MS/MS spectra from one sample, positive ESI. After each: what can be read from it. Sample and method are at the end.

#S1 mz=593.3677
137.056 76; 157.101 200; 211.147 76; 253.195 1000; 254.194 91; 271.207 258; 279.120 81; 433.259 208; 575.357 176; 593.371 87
Ion C33H53O9+, likely [M+H]+ of C33H52O9; structure open. Eluted at 228 s.
Annotated peaks: 157.101 C12H13+ | 211.147 C16H19+ | 253.195 C19H25+ | 279.120 C15H19O5+ | 433.259 C25H37O6+ | 575.357 C33H51O8+ (loss of H2O) | 593.371 C33H53O9+ precursor

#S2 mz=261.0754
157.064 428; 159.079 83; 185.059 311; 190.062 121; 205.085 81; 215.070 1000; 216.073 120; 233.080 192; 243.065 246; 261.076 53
Composition C14H13O5+; not identified further. Eluted at 253 s.
Annotated peaks: 157.064 C11H9O+ | 159.079 C11H11O+ | 185.059 C12H9O2+ (loss of C2H4O3) | 205.085 C12H13O3+ (loss of C2O2) | 215.070 C13H11O3+ (loss of CH2O2) | 233.080 C13H13O4+ (loss of CO) | 243.065 C14H11O4+ (loss of H2O) | 261.076 C14H13O5+ precursor

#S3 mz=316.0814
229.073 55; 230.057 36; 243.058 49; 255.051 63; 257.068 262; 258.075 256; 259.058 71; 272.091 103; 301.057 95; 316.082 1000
Tentative composition C16H14NO6+. Eluted at 212 s.
Annotated peaks: 258.075 C14H12NO4+ (loss of C2H2O2) | 259.058 C14H11O5+ (loss of C2H3NO) | 272.091 C15H14NO4+ (loss of CO2) | 316.082 C16H14NO6+ precursor

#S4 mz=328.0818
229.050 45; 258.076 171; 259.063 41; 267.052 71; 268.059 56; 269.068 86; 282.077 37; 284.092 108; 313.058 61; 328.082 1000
Ion C17H14NO6+, likely [M+H]+ of C17H13NO6; structure open. Eluted at 214 s.
Annotated peaks: 229.050 C13H9O4+ (loss of C4H5NO2) | 258.076 C14H12NO4+ (loss of C3H2O2) | 268.059 C15H10NO4+ (loss of C2H4O2) | 282.077 C16H12NO4+ (loss of CH2O2) | 284.092 C16H14NO4+ (loss of CO2) | 328.082 C17H14NO6+ precursor

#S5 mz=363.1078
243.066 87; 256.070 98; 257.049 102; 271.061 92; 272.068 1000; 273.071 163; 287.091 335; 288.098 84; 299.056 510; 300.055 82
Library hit: methyl asterrate; C18H18O8; [M+H]+; COC(=O)c1cc(O)cc(OC)c1Oc1cc(C)cc(O)c1C(=O)OC. Eluted at 243 s.
Annotated peaks: 243.066 C14H11O4+ | 271.061 C15H11O5+ (loss of C3H8O3) | 287.091 C16H15O5+ (loss of C2H4O3) | 299.056 C16H11O6+ (loss of C2H8O2)

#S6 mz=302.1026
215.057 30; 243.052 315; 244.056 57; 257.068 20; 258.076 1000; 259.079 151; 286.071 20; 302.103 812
Ion C16H16NO5+, likely [M+H]+ of C16H15NO5; structure open. Eluted at 214 s.
Annotated peaks: 258.076 C14H12NO4+ (loss of C2H4O) | 302.103 C16H16NO5+ precursor
Ranked candidates for C16H15NO5 [M+H]+: Cylindrocarpyridone A, COc1cc(=O)c2cn(CCO)c(O)c3c(=O)cc(C)c1c23 (12%) | other (88%)

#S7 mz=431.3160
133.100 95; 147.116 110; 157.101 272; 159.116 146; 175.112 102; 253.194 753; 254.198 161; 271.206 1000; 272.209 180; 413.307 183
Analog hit: diosgenin | CC1CCC2(OC1)OC1CC3C4CC=C5CC(O)CCC5(C)C4CCC3(C)C1C2C | [M+H]+ | delta +15.9949 | +O. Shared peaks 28, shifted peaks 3. That gives C27H42O4 ([M+H]+). Reads as an extra oxygen (hydroxylated or oxidized form). The formula is firmer than the structure. Eluted at 227 s.
Annotated peaks: 133.100 C10H13+ | 147.116 C11H15+ | 157.101 C12H13+ | 159.116 C12H15+ | 175.112 C12H15O+ | 253.194 C19H25+ | 271.206 C19H27O+

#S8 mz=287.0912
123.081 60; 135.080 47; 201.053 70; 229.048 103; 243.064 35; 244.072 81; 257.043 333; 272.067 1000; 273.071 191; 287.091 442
Composition C16H15O5+; not identified further. Eluted at 239 s.
Annotated peaks: 123.081 C8H11O+ | 135.080 C9H11O+ | 201.053 C12H9O3+ (loss of C4H6O2) | 229.048 C13H9O4+ (loss of C3H6O) | 257.043 C14H9O5+ (loss of C2H6) | 287.091 C16H15O5+ precursor

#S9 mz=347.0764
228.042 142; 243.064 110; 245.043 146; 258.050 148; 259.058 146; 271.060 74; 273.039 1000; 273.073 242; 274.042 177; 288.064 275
Ion C17H15O8+, likely [M+H]+ of C17H14O8; structure open. Eluted at 216 s.
Annotated peaks: 243.064 C14H11O4+ | 245.043 C13H9O5+ | 259.058 C14H11O5+ (loss of C3H4O3) | 271.060 C15H11O5+ (loss of C2H4O3) | 273.039 C14H9O6+ (loss of C3H6O2) | 273.073 C15H13O5+ (loss of C2H2O3)
Ranked candidates for C17H14O8 [M+H]+: COC(=O)C1=CC(=O)C=C(OC)C12OC(=O)c1c(O)cc(C)cc1O2 (14%) | other (86%)

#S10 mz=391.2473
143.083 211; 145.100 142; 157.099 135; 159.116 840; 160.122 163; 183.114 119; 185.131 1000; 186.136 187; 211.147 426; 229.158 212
Tentative: Mevastatin (C23H34O5, [M+H]+), CCC(C)C(=O)OC1CCC=C2C=CC(C)C(CCC3CC(O)CC(=O)O3)C21, or a close isomer. Eluted at 293 s.
Annotated peaks: 145.100 C11H13+ | 157.099 C12H13+ | 159.116 C12H15+ | 185.131 C14H17+ | 211.147 C16H19+ | 229.158 C16H21O+

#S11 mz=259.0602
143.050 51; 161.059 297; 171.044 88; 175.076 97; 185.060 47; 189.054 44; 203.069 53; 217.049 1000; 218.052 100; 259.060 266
Composition C14H11O5+; not identified further. Eluted at 206 s.
Annotated peaks: 143.050 C10H7O+ | 161.059 C10H9O2+ (loss of C4H2O3) | 171.044 C11H7O2+ (loss of C3H4O3) | 175.076 C11H11O2+ (loss of C3O3) | 185.060 C12H9O2+ (loss of C2H2O3) | 189.054 C11H9O3+ (loss of C3H2O2) | 203.069 C12H11O3+ (loss of C2O2) | 217.049 C12H9O4+ (loss of C2H2O) | 259.060 C14H11O5+ precursor

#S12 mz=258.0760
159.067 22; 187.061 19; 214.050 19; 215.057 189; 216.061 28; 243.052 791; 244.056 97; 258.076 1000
Composition C14H12NO4+; not identified further. Eluted at 212 s.

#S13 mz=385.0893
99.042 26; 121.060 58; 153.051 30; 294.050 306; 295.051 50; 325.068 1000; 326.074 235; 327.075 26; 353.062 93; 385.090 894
C18H18O8, seen as [M+Na]+. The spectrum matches methyl asterrate, COC(=O)c1cc(O)cc(OC)c1Oc1cc(C)cc(O)c1C(=O)OC (MSI level 2). Eluted at 242 s.
Annotated peaks: 325.068 C16H14NaO6+ (loss of C2H4O2) | 353.062 C17H14NaO7+ (loss of CH4O) | 385.090 C18H18NaO8+ precursor

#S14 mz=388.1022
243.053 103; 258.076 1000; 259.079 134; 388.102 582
Ion C19H18NO8+, likely [M+H]+ of C19H17NO8; structure open. Eluted at 202 s.
Annotated peaks: 258.076 C14H12NO4+ | 388.102 C19H18NO8+ precursor

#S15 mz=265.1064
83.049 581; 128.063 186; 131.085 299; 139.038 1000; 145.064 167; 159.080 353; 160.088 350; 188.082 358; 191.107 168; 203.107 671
Ion C14H17O5+, likely [M+H]+ of C14H16O5; structure open. Eluted at 216 s.
Annotated peaks: 83.049 C5H7O+ | 131.085 C10H11+ | 139.038 C7H7O3+ | 145.064 C10H9O+ | 159.080 C11H11O+ | 191.107 C12H15O2+ (loss of C2H2O3) | 203.107 C13H15O2+ (loss of CH2O3)
Ranked candidates for C14H16O5 [M+H]+: Infectopyrone, COc1cc(C(C)=CC(C)=CC(=O)O)oc(=O)c1C (19%) | other (81%)

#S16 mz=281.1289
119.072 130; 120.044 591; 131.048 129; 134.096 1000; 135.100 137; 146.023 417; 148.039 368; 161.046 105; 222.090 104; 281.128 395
[M+H]+ of cyclopeptine (C17H16N2O2); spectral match. CN1C(=O)c2ccccc2N=C(O)C1Cc1ccccc1. Eluted at 218 s.
Annotated peaks: 120.044 C7H6NO+ | 131.048 C9H7O+ | 134.096 C9H12N+ | 148.039 C8H6NO2+ | 222.090 C15H12NO+ (loss of C2H5NO)

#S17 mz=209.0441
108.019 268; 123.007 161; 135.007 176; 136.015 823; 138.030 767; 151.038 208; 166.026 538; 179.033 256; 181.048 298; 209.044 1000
Composition C10H9O5+; not identified further. Eluted at 225 s.
Annotated peaks: 151.038 C8H7O3+ (loss of C2H2O2) | 179.033 C9H7O4+ (loss of CH2O) | 181.048 C9H9O4+ (loss of CO) | 209.044 C10H9O5+ precursor

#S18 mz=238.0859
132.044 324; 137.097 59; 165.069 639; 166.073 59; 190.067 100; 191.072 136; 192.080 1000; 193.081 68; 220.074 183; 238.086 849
[M+H]+ of C15H11NO2. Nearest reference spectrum Viridicatin, O=c1[nH]c2ccccc2c(-c2ccccc2)c1O; the fit is partial, so an isomer is as likely. Eluted at 241 s.
Annotated peaks: 132.044 C8H6NO+ | 165.069 C13H9+ (loss of C2H3NO2) | 192.080 C14H10N+ (loss of CH2O2) | 220.074 C15H10NO+ (loss of H2O) | 238.086 C15H12NO2+ precursor

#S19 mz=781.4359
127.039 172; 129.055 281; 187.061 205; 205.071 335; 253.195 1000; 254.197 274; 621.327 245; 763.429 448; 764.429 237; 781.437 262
Ion C41H65O14+, likely [M+H]+ of C41H64O14; structure open. Eluted at 267 s.
Annotated peaks: 127.039 C6H7O3+ | 129.055 C6H9O3+ | 187.061 C8H11O5+ | 205.071 C8H13O6+ | 253.195 C19H25+ | 621.327 C33H49O11+ | 763.429 C41H63O13+ (loss of H2O) | 781.437 C41H65O14+ precursor

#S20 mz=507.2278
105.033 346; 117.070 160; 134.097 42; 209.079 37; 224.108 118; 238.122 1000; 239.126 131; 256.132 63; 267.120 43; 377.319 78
Tentative: Asperphenamate (C32H30N2O4, [M+H]+), O=C(NC(COC(=O)C(Cc1ccccc1)NC(=O)c1ccccc1)Cc1ccccc1)c1ccccc1, or a close isomer. Eluted at 297 s.
Annotated peaks: 105.033 C7H5O+ | 117.070 C9H9+ | 134.097 C9H12N+ | 238.122 C16H16NO+ | 256.132 C16H18NO2+

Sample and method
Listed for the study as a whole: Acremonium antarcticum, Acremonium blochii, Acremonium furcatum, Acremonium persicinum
Acquired on: impact HD
Preparation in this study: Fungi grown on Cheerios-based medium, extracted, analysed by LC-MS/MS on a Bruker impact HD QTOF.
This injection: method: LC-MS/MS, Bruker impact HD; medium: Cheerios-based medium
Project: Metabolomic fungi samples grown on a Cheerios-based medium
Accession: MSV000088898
